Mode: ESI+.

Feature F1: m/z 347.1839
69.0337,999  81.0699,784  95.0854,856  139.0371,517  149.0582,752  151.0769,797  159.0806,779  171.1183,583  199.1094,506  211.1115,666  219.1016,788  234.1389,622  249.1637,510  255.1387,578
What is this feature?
Composition C20H27O5+; not identified further. RT = 6.7 min.
Assigned peaks: 255.1387: C17H19O2+ (C3H8O3 lost) | 249.1637: C19H21+ (CH6O5 lost) | 219.1016: C13H15O3+ (C7H12O2 lost) | 211.1115: C15H15O+ (C5H12O4 lost) | 159.0806: C11H11O+ (C9H16O4 lost) | 95.0854: C7H11+ | 81.0699: C6H9+ | 69.0337: C4H5O+

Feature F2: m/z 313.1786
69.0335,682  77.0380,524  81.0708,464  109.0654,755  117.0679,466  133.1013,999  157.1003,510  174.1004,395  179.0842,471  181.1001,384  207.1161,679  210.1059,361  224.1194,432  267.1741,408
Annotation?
Composition C20H25O3+; not identified further. RT = 6.7 min.
Assigned peaks: 267.1741: C19H23O+ (CH2O2 lost) | 224.1194: C16H16O+• | 207.1161: C16H15+ (C4H10O3 lost) | 157.1003: C12H13+ (C8H12O3 lost) | 133.1013: C10H13+ (C10H12O3 lost) | 109.0654: C7H9O+ | 81.0708: C6H9+ | 77.0380: C6H5+ | 69.0335: C4H5O+

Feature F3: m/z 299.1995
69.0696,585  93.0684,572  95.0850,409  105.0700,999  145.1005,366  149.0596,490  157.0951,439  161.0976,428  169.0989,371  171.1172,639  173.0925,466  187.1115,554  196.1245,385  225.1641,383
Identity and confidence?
Composition C20H27O2+; not identified further. RT = 6.8 min.
Assigned peaks: 225.1641: C17H21+ (C3H6O2 lost) | 196.1245: C15H16+• | 187.1115: C13H15O+ (C7H12O lost) | 171.1172: C13H15+ (C7H12O2 lost) | 149.0596: C9H9O2+ (C11H18 lost) | 145.1005: C11H13+ (C9H14O2 lost) | 105.0700: C8H9+ (C12H18O2 lost) | 95.0850: C7H11+ | 69.0696: C5H9+

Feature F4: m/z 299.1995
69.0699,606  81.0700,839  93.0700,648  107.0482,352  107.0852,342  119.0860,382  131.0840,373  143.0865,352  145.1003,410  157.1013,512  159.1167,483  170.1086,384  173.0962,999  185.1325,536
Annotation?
Composition C20H27O2+; not identified further. RT = 6.8 min.
Assigned peaks: 185.1325: C14H17+ (C6H10O2 lost) | 173.0962: C12H13O+ (C8H14O lost) | 170.1086: C13H14+• | 159.1167: C12H15+ (C8H12O2 lost) | 157.1013: C12H13+ (C8H14O2 lost) | 145.1003: C11H13+ (C9H14O2 lost) | 143.0865: C11H11+ (C9H16O2 lost) | 119.0860: C9H11+ (C11H16O2 lost) | 107.0852: C8H11+ (C12H16O2 lost) | 93.0700: C7H9+ | 81.0700: C6H9+ | 69.0699: C5H9+

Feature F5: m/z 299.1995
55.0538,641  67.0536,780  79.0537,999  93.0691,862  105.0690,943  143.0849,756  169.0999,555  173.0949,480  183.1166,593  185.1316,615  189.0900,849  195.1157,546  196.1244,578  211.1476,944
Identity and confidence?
Composition C20H27O2+; not identified further. RT = 6.8 min.
Assigned peaks: 211.1476: C16H19+ (C4H8O2 lost) | 196.1244: C15H16+• | 183.1166: C14H15+ (C6H12O2 lost) | 143.0849: C11H11+ (C9H16O2 lost) | 105.0690: C8H9+ (C12H18O2 lost) | 93.0691: C7H9+ | 79.0537: C6H7+ | 67.0536: C5H7+ | 55.0538: C4H7+

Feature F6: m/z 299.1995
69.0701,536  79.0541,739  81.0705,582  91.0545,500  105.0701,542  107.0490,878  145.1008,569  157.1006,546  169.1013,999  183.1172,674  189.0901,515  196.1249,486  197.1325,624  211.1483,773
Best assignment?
Composition C20H27O2+; not identified further. RT = 6.8 min.
Assigned peaks: 211.1483: C16H19+ (C4H8O2 lost) | 197.1325: C15H17+ (C5H10O2 lost) | 196.1249: C15H16+• | 189.0901: C12H13O2+ (C8H14 lost) | 183.1172: C14H15+ (C6H12O2 lost) | 169.1013: C13H13+ (C7H14O2 lost) | 157.1006: C12H13+ (C8H14O2 lost) | 145.1008: C11H13+ (C9H14O2 lost) | 107.0490: C7H7O+ (C13H20O lost) | 105.0701: C8H9+ (C12H18O2 lost) | 91.0545: C7H7+ | 81.0705: C6H9+ | 79.0541: C6H7+ | 69.0701: C5H9+

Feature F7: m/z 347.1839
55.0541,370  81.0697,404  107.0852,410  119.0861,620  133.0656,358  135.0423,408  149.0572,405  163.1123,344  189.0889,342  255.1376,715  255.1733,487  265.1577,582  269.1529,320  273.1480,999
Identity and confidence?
Composition C20H27O5+; not identified further. RT = 6.8 min.
Assigned peaks: 273.1480: C17H21O3+ (C3H6O2 lost) | 269.1529: C18H21O2+ (C2H6O3 lost) | 265.1577: C19H21O+ (CH6O4 lost) | 255.1733: C18H23O+ (C2H4O4 lost) | 255.1376: C17H19O2+ (C3H8O3 lost) | 163.1123: C11H15O+ (C9H12O4 lost) | 133.0656: C9H9O+ | 119.0861: C9H11+ | 107.0852: C8H11+ | 81.0697: C6H9+ | 55.0541: C4H7+

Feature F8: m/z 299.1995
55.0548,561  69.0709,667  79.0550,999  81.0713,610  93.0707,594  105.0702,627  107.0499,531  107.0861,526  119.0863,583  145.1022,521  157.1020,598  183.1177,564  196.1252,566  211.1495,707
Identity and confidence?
Composition C20H27O2+; not identified further. RT = 6.8 min.
Assigned peaks: 196.1252: C15H16+• | 183.1177: C14H15+ (C6H12O2 lost) | 157.1020: C12H13+ (C8H14O2 lost) | 119.0863: C9H11+ (C11H16O2 lost) | 107.0861: C8H11+ (C12H16O2 lost) | 107.0499: C7H7O+ (C13H20O lost) | 105.0702: C8H9+ (C12H18O2 lost) | 93.0707: C7H9+ | 79.0550: C6H7+ | 55.0548: C4H7+

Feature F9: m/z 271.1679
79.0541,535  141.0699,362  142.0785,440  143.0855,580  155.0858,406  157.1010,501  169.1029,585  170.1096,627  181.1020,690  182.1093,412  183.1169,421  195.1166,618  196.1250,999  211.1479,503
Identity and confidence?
Composition C18H23O2+; not identified further. RT = 6.9 min.
Assigned peaks: 211.1479: C16H19+ (C2H4O2 lost) | 196.1250: C15H16+• | 195.1166: C15H15+ (C3H8O2 lost) | 183.1169: C14H15+ (C4H8O2 lost) | 182.1093: C14H14+• | 181.1020: C14H13+ (C4H10O2 lost) | 170.1096: C13H14+• | 157.1010: C12H13+ (C6H10O2 lost) | 155.0858: C12H11+ (C6H12O2 lost) | 143.0855: C11H11+ (C7H12O2 lost) | 142.0785: C11H10+• | 141.0699: C11H9+ (C7H14O2 lost) | 79.0541: C6H7+ (C12H16O2 lost)

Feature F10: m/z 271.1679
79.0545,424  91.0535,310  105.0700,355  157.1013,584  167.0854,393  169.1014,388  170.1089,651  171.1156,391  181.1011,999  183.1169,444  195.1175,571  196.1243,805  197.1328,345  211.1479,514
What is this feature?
Composition C18H23O2+; not identified further. RT = 6.9 min.
Assigned peaks: 211.1479: C16H19+ (C2H4O2 lost) | 197.1328: C15H17+ (C3H6O2 lost) | 196.1243: C15H16+• | 195.1175: C15H15+ (C3H8O2 lost) | 183.1169: C14H15+ (C4H8O2 lost) | 181.1011: C14H13+ (C4H10O2 lost) | 170.1089: C13H14+• | 169.1014: C13H13+ (C5H10O2 lost) | 167.0854: C13H11+ (C5H12O2 lost) | 157.1013: C12H13+ (C6H10O2 lost) | 105.0700: C8H9+ (C10H14O2 lost) | 91.0535: C7H7+ (C11H16O2 lost) | 79.0545: C6H7+ (C12H16O2 lost)

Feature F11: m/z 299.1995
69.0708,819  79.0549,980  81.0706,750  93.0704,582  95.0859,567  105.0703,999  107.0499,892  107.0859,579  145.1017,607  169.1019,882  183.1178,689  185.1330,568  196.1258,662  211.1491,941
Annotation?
Composition C20H27O2+; not identified further. RT = 6.9 min.
Assigned peaks: 211.1491: C16H19+ (C4H8O2 lost) | 185.1330: C14H17+ (C6H10O2 lost) | 183.1178: C14H15+ (C6H12O2 lost) | 169.1019: C13H13+ (C7H14O2 lost) | 145.1017: C11H13+ (C9H14O2 lost) | 107.0859: C8H11+ (C12H16O2 lost) | 107.0499: C7H7O+ (C13H20O lost) | 105.0703: C8H9+ (C12H18O2 lost) | 95.0859: C7H11+ | 93.0704: C7H9+ | 81.0706: C6H9+ | 79.0549: C6H7+ | 69.0708: C5H9+

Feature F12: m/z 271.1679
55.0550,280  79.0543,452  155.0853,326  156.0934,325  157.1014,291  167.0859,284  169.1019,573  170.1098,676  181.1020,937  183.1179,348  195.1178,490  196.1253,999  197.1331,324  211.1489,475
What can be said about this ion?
Composition C18H23O2+; not identified further. RT = 6.9 min.
Assigned peaks: 211.1489: C16H19+ (C2H4O2 lost) | 197.1331: C15H17+ (C3H6O2 lost) | 196.1253: C15H16+• | 195.1178: C15H15+ (C3H8O2 lost) | 183.1179: C14H15+ (C4H8O2 lost) | 181.1020: C14H13+ (C4H10O2 lost) | 170.1098: C13H14+• | 169.1019: C13H13+ (C5H10O2 lost) | 167.0859: C13H11+ (C5H12O2 lost) | 157.1014: C12H13+ (C6H10O2 lost) | 156.0934: C12H12+• | 155.0853: C12H11+ (C6H12O2 lost) | 79.0543: C6H7+ (C12H16O2 lost) | 55.0550: C4H7+

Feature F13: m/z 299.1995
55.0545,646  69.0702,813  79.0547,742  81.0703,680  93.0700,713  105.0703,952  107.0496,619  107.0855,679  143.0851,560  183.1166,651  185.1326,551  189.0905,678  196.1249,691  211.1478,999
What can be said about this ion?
Composition C20H27O2+; not identified further. RT = 6.9 min.
Assigned peaks: 211.1478: C16H19+ (C4H8O2 lost) | 196.1249: C15H16+• | 189.0905: C12H13O2+ (C8H14 lost) | 185.1326: C14H17+ (C6H10O2 lost) | 183.1166: C14H15+ (C6H12O2 lost) | 143.0851: C11H11+ (C9H16O2 lost) | 107.0855: C8H11+ (C12H16O2 lost) | 107.0496: C7H7O+ (C13H20O lost) | 105.0703: C8H9+ (C12H18O2 lost) | 93.0700: C7H9+ | 81.0703: C6H9+ | 79.0547: C6H7+ | 69.0702: C5H9+ | 55.0545: C4H7+

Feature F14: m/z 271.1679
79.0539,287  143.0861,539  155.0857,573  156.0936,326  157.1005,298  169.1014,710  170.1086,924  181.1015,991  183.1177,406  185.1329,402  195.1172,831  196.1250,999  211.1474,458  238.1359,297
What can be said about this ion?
Composition C18H23O2+; not identified further. RT = 6.9 min.
Assigned peaks: 238.1359: C17H18O+• | 211.1474: C16H19+ (C2H4O2 lost) | 196.1250: C15H16+• | 195.1172: C15H15+ (C3H8O2 lost) | 185.1329: C14H17+ (C4H6O2 lost) | 183.1177: C14H15+ (C4H8O2 lost) | 181.1015: C14H13+ (C4H10O2 lost) | 170.1086: C13H14+• | 169.1014: C13H13+ (C5H10O2 lost) | 157.1005: C12H13+ (C6H10O2 lost) | 156.0936: C12H12+• | 155.0857: C12H11+ (C6H12O2 lost) | 143.0861: C11H11+ (C7H12O2 lost) | 79.0539: C6H7+ (C12H16O2 lost)

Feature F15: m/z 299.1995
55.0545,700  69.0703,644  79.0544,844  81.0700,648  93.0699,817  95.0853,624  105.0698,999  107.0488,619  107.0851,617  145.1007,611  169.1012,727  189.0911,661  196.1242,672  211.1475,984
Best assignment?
Composition C20H27O2+; not identified further. RT = 6.9 min.
Assigned peaks: 211.1475: C16H19+ (C4H8O2 lost) | 196.1242: C15H16+• | 189.0911: C12H13O2+ (C8H14 lost) | 169.1012: C13H13+ (C7H14O2 lost) | 145.1007: C11H13+ (C9H14O2 lost) | 107.0851: C8H11+ (C12H16O2 lost) | 107.0488: C7H7O+ (C13H20O lost) | 105.0698: C8H9+ (C12H18O2 lost) | 95.0853: C7H11+ | 93.0699: C7H9+ | 81.0700: C6H9+ | 79.0544: C6H7+ | 69.0703: C5H9+ | 55.0545: C4H7+

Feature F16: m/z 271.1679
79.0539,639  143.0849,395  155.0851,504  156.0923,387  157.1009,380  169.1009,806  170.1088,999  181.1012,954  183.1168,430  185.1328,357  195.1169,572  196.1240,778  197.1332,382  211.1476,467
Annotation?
Composition C18H23O2+; not identified further. RT = 6.9 min.
Assigned peaks: 211.1476: C16H19+ (C2H4O2 lost) | 197.1332: C15H17+ (C3H6O2 lost) | 196.1240: C15H16+• | 195.1169: C15H15+ (C3H8O2 lost) | 185.1328: C14H17+ (C4H6O2 lost) | 183.1168: C14H15+ (C4H8O2 lost) | 181.1012: C14H13+ (C4H10O2 lost) | 170.1088: C13H14+• | 169.1009: C13H13+ (C5H10O2 lost) | 157.1009: C12H13+ (C6H10O2 lost) | 155.0851: C12H11+ (C6H12O2 lost) | 143.0849: C11H11+ (C7H12O2 lost) | 79.0539: C6H7+ (C12H16O2 lost)

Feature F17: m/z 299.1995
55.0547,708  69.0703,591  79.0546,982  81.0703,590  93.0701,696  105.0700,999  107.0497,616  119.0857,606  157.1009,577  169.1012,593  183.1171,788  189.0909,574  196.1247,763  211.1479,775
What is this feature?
Composition C20H27O2+; not identified further. RT = 7.0 min.
Assigned peaks: 211.1479: C16H19+ (C4H8O2 lost) | 196.1247: C15H16+• | 189.0909: C12H13O2+ (C8H14 lost) | 183.1171: C14H15+ (C6H12O2 lost) | 169.1012: C13H13+ (C7H14O2 lost) | 157.1009: C12H13+ (C8H14O2 lost) | 119.0857: C9H11+ (C11H16O2 lost) | 107.0497: C7H7O+ (C13H20O lost) | 105.0700: C8H9+ (C12H18O2 lost) | 93.0701: C7H9+ | 81.0703: C6H9+ | 79.0546: C6H7+ | 69.0703: C5H9+ | 55.0547: C4H7+

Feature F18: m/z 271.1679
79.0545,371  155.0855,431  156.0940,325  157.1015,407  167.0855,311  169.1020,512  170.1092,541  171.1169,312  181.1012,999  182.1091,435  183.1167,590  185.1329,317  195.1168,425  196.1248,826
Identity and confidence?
Composition C18H23O2+; not identified further. RT = 7.0 min.
Assigned peaks: 196.1248: C15H16+• | 195.1168: C15H15+ (C3H8O2 lost) | 185.1329: C14H17+ (C4H6O2 lost) | 183.1167: C14H15+ (C4H8O2 lost) | 182.1091: C14H14+• | 181.1012: C14H13+ (C4H10O2 lost) | 171.1169: C13H15+ (C5H8O2 lost) | 170.1092: C13H14+• | 169.1020: C13H13+ (C5H10O2 lost) | 167.0855: C13H11+ (C5H12O2 lost) | 157.1015: C12H13+ (C6H10O2 lost) | 156.0940: C12H12+• | 155.0855: C12H11+ (C6H12O2 lost) | 79.0545: C6H7+ (C12H16O2 lost)

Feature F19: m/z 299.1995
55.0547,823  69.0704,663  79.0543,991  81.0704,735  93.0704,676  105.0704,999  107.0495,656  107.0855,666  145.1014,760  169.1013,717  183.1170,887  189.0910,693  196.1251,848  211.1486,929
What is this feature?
Composition C20H27O2+; not identified further. RT = 7.0 min.
Assigned peaks: 211.1486: C16H19+ (C4H8O2 lost) | 196.1251: C15H16+• | 189.0910: C12H13O2+ (C8H14 lost) | 183.1170: C14H15+ (C6H12O2 lost) | 169.1013: C13H13+ (C7H14O2 lost) | 145.1014: C11H13+ (C9H14O2 lost) | 107.0855: C8H11+ (C12H16O2 lost) | 107.0495: C7H7O+ (C13H20O lost) | 105.0704: C8H9+ (C12H18O2 lost) | 93.0704: C7H9+ | 81.0704: C6H9+ | 79.0543: C6H7+ | 69.0704: C5H9+ | 55.0547: C4H7+

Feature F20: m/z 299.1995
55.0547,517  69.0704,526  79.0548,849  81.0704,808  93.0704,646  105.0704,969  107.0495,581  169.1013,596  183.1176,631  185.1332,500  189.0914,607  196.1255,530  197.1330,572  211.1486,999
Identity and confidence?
Composition C20H27O2+; not identified further. RT = 7.0 min.
Assigned peaks: 211.1486: C16H19+ (C4H8O2 lost) | 197.1330: C15H17+ (C5H10O2 lost) | 196.1255: C15H16+• | 189.0914: C12H13O2+ (C8H14 lost) | 185.1332: C14H17+ (C6H10O2 lost) | 183.1176: C14H15+ (C6H12O2 lost) | 169.1013: C13H13+ (C7H14O2 lost) | 107.0495: C7H7O+ (C13H20O lost) | 105.0704: C8H9+ (C12H18O2 lost) | 93.0704: C7H9+ | 81.0704: C6H9+ | 79.0548: C6H7+ | 69.0704: C5H9+ | 55.0547: C4H7+

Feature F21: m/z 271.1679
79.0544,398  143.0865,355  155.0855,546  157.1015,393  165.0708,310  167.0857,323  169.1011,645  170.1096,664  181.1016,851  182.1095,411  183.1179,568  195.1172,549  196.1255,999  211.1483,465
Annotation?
Composition C18H23O2+; not identified further. RT = 7.0 min.
Assigned peaks: 211.1483: C16H19+ (C2H4O2 lost) | 196.1255: C15H16+• | 195.1172: C15H15+ (C3H8O2 lost) | 183.1179: C14H15+ (C4H8O2 lost) | 182.1095: C14H14+• | 181.1016: C14H13+ (C4H10O2 lost) | 170.1096: C13H14+• | 169.1011: C13H13+ (C5H10O2 lost) | 167.0857: C13H11+ (C5H12O2 lost) | 157.1015: C12H13+ (C6H10O2 lost) | 155.0855: C12H11+ (C6H12O2 lost) | 143.0865: C11H11+ (C7H12O2 lost) | 79.0544: C6H7+ (C12H16O2 lost)

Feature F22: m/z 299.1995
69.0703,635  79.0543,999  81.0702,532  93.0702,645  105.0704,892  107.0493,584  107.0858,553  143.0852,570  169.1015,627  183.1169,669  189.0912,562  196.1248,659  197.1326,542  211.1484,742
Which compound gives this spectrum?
Composition C20H27O2+; not identified further. RT = 7.0 min.
Assigned peaks: 211.1484: C16H19+ (C4H8O2 lost) | 197.1326: C15H17+ (C5H10O2 lost) | 196.1248: C15H16+• | 189.0912: C12H13O2+ (C8H14 lost) | 183.1169: C14H15+ (C6H12O2 lost) | 169.1015: C13H13+ (C7H14O2 lost) | 143.0852: C11H11+ (C9H16O2 lost) | 107.0858: C8H11+ (C12H16O2 lost) | 107.0493: C7H7O+ (C13H20O lost) | 105.0704: C8H9+ (C12H18O2 lost) | 93.0702: C7H9+ | 81.0702: C6H9+ | 79.0543: C6H7+ | 69.0703: C5H9+

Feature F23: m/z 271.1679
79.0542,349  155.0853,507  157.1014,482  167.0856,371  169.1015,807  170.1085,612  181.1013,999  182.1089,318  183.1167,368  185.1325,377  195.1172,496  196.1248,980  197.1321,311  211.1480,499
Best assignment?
Composition C18H23O2+; not identified further. RT = 7.0 min.
Assigned peaks: 211.1480: C16H19+ (C2H4O2 lost) | 197.1321: C15H17+ (C3H6O2 lost) | 196.1248: C15H16+• | 195.1172: C15H15+ (C3H8O2 lost) | 185.1325: C14H17+ (C4H6O2 lost) | 183.1167: C14H15+ (C4H8O2 lost) | 182.1089: C14H14+• | 181.1013: C14H13+ (C4H10O2 lost) | 170.1085: C13H14+• | 169.1015: C13H13+ (C5H10O2 lost) | 167.0856: C13H11+ (C5H12O2 lost) | 157.1014: C12H13+ (C6H10O2 lost) | 155.0853: C12H11+ (C6H12O2 lost) | 79.0542: C6H7+ (C12H16O2 lost)

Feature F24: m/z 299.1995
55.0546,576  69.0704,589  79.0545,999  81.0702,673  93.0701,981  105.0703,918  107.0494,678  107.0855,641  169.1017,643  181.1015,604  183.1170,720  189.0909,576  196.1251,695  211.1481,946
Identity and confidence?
Composition C20H27O2+; not identified further. RT = 7.0 min.
Assigned peaks: 211.1481: C16H19+ (C4H8O2 lost) | 196.1251: C15H16+• | 189.0909: C12H13O2+ (C8H14 lost) | 183.1170: C14H15+ (C6H12O2 lost) | 181.1015: C14H13+ (C6H14O2 lost) | 169.1017: C13H13+ (C7H14O2 lost) | 107.0855: C8H11+ (C12H16O2 lost) | 107.0494: C7H7O+ (C13H20O lost) | 105.0703: C8H9+ (C12H18O2 lost) | 93.0701: C7H9+ | 81.0702: C6H9+ | 79.0545: C6H7+ | 69.0704: C5H9+ | 55.0546: C4H7+

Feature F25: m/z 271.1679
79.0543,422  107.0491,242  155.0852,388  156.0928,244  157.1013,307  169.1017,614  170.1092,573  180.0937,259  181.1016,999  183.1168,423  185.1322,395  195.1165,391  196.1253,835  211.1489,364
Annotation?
Composition C18H23O2+; not identified further. RT = 7.0 min.
Assigned peaks: 211.1489: C16H19+ (C2H4O2 lost) | 196.1253: C15H16+• | 195.1165: C15H15+ (C3H8O2 lost) | 185.1322: C14H17+ (C4H6O2 lost) | 183.1168: C14H15+ (C4H8O2 lost) | 181.1016: C14H13+ (C4H10O2 lost) | 180.0937: C14H12+• | 170.1092: C13H14+• | 169.1017: C13H13+ (C5H10O2 lost) | 157.1013: C12H13+ (C6H10O2 lost) | 156.0928: C12H12+• | 155.0852: C12H11+ (C6H12O2 lost) | 107.0491: C7H7O+ (C11H16O lost) | 79.0543: C6H7+ (C12H16O2 lost)

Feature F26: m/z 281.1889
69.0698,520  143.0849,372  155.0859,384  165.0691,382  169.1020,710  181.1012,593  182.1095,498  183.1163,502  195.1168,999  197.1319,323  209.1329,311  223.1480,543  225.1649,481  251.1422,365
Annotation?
Ion formula probably C20H25O+. RT = 7.0 min.
Assigned peaks: 251.1422: C18H19O+ (C2H6 lost) | 225.1649: C17H21+ (C3H4O lost) | 223.1480: C17H19+ (C3H6O lost) | 209.1329: C16H17+ (C4H8O lost) | 197.1319: C15H17+ (C5H8O lost) | 195.1168: C15H15+ (C5H10O lost) | 183.1163: C14H15+ (C6H10O lost) | 182.1095: C14H14+• | 181.1012: C14H13+ (C6H12O lost) | 169.1020: C13H13+ (C7H12O lost) | 165.0691: C13H9+ (C7H16O lost) | 155.0859: C12H11+ (C8H14O lost) | 143.0849: C11H11+ (C9H14O lost) | 69.0698: C5H9+

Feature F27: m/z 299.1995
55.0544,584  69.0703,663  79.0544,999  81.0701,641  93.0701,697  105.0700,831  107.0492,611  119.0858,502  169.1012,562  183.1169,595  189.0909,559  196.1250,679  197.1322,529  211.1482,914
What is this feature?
Composition C20H27O2+; not identified further. RT = 7.1 min.
Assigned peaks: 211.1482: C16H19+ (C4H8O2 lost) | 197.1322: C15H17+ (C5H10O2 lost) | 196.1250: C15H16+• | 189.0909: C12H13O2+ (C8H14 lost) | 183.1169: C14H15+ (C6H12O2 lost) | 169.1012: C13H13+ (C7H14O2 lost) | 119.0858: C9H11+ (C11H16O2 lost) | 107.0492: C7H7O+ (C13H20O lost) | 105.0700: C8H9+ (C12H18O2 lost) | 93.0701: C7H9+ | 81.0701: C6H9+ | 79.0544: C6H7+ | 69.0703: C5H9+ | 55.0544: C4H7+

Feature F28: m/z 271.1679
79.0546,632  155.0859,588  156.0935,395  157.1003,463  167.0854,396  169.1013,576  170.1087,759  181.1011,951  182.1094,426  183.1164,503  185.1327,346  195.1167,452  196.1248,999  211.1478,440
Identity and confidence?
Composition C18H23O2+; not identified further. RT = 7.1 min.
Assigned peaks: 211.1478: C16H19+ (C2H4O2 lost) | 196.1248: C15H16+• | 195.1167: C15H15+ (C3H8O2 lost) | 185.1327: C14H17+ (C4H6O2 lost) | 183.1164: C14H15+ (C4H8O2 lost) | 182.1094: C14H14+• | 181.1011: C14H13+ (C4H10O2 lost) | 170.1087: C13H14+• | 169.1013: C13H13+ (C5H10O2 lost) | 167.0854: C13H11+ (C5H12O2 lost) | 157.1003: C12H13+ (C6H10O2 lost) | 156.0935: C12H12+• | 155.0859: C12H11+ (C6H12O2 lost) | 79.0546: C6H7+ (C12H16O2 lost)

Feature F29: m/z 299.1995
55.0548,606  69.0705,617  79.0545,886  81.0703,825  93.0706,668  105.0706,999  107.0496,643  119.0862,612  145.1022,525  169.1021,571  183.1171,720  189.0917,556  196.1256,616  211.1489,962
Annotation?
Composition C20H27O2+; not identified further. RT = 7.1 min.
Assigned peaks: 211.1489: C16H19+ (C4H8O2 lost) | 196.1256: C15H16+• | 189.0917: C12H13O2+ (C8H14 lost) | 183.1171: C14H15+ (C6H12O2 lost) | 169.1021: C13H13+ (C7H14O2 lost) | 145.1022: C11H13+ (C9H14O2 lost) | 119.0862: C9H11+ (C11H16O2 lost) | 107.0496: C7H7O+ (C13H20O lost) | 105.0706: C8H9+ (C12H18O2 lost) | 93.0706: C7H9+ | 81.0703: C6H9+ | 79.0545: C6H7+ | 69.0705: C5H9+ | 55.0548: C4H7+

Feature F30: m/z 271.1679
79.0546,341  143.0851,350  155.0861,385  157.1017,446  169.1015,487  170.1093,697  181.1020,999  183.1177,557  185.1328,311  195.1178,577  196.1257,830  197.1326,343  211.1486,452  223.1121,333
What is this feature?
Composition C18H23O2+; not identified further. RT = 7.1 min.
Assigned peaks: 223.1121: C16H15O+ (C2H8O lost) | 211.1486: C16H19+ (C2H4O2 lost) | 197.1326: C15H17+ (C3H6O2 lost) | 196.1257: C15H16+• | 195.1178: C15H15+ (C3H8O2 lost) | 185.1328: C14H17+ (C4H6O2 lost) | 183.1177: C14H15+ (C4H8O2 lost) | 181.1020: C14H13+ (C4H10O2 lost) | 170.1093: C13H14+• | 169.1015: C13H13+ (C5H10O2 lost) | 157.1017: C12H13+ (C6H10O2 lost) | 155.0861: C12H11+ (C6H12O2 lost) | 143.0851: C11H11+ (C7H12O2 lost) | 79.0546: C6H7+ (C12H16O2 lost)

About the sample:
Organism or sample type: Sandwithia guyanensis
MS platform: 6520 Quadrupole Time-of-Flight LC/MS
Preparation in this study: Bark extract fractionated chromatographically; fractions analysed by LC-MS/MS in positive mode on an Agilent 6520 QTOF.
Fraction: F13
Material: bark
Dataset: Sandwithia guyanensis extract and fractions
